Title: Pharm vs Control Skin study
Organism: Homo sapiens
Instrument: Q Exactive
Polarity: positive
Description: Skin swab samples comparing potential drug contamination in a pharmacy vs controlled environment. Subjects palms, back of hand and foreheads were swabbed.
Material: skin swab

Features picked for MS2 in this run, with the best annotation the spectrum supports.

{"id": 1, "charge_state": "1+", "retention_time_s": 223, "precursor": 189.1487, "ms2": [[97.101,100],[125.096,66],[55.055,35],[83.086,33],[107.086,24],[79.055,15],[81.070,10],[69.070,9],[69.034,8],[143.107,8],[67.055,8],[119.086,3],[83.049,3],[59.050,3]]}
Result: Likely formula C10H20O3 ([M+H]+, ion C10H21O3+). Likely class: Fatty Acyls. (p = 0.96).
Peak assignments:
143.107 C8H15O2+
125.096 C8H13O+
107.086 C8H11+
97.101 C7H13+
83.086 C6H11+
81.070 C6H9+
79.055 C6H7+
69.070 C5H9+
69.034 C4H5O+
67.055 C5H7+
55.055 C4H7+

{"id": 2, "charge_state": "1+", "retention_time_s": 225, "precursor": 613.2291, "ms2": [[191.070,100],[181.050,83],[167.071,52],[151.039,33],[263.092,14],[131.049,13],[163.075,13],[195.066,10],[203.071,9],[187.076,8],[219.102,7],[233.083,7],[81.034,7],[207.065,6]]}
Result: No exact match. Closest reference: HDPP-syringaresinol, COc1cc(C(=O)C(CO)Oc2c(OC)cc(C3OCC4C(c5cc(OC)c(O)c(OC)c5)OCC34)cc2OC)cc(OC)c1O ([M+H]+ 643.2385), shifted by -30.0106 (-CH2O). Ion C32H37O12+, neutral C32H36O12. The scaffold is a hypothesis.
Peak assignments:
263.092 C14H15O5+
219.102 C13H15O3+
207.065 C11H11O4+
203.071 C12H11O3+
195.066 C10H11O4+
191.070 C11H11O3+
187.076 C12H11O2+
181.050 C9H9O4+
167.071 C9H11O3+
163.075 C10H11O2+
151.039 C8H7O3+
131.049 C9H7O+
81.034 C5H5O+

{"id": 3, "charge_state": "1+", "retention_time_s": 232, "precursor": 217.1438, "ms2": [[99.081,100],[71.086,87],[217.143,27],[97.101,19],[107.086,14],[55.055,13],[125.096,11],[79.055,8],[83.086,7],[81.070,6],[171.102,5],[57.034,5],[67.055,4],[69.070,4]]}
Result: The ion is C11H21O4+. (p = 1.00).
Peak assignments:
217.143 C11H21O4+ (precursor)
171.102 C9H15O3+
125.096 C8H13O+
107.086 C8H11+
99.081 C6H11O+
97.101 C7H13+
83.086 C6H11+
81.070 C6H9+
79.055 C6H7+
71.086 C5H11+
67.055 C5H7+
57.034 C3H5O+
55.055 C4H7+
